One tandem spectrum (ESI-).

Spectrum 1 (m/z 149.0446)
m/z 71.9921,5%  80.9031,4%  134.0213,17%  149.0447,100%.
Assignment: Composition C5H9O5-; not identified further. (p = 0.93). tR 3.2 min. Energy setting: 35.

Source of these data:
Sample origin: Mus musculus
MS platform: Thermo Q Exactive Orbitrap
Run details: material: fetal brain; genotype: wild type dam; health: normal pregnancy (euglycemic); treatment: 13C-glucose infusion of dam for 3 hours; time: embryonic day 18; chromatography: HILIC; SeQuant ZIC-HILIC (150 x 2.1mm,5um)
Project: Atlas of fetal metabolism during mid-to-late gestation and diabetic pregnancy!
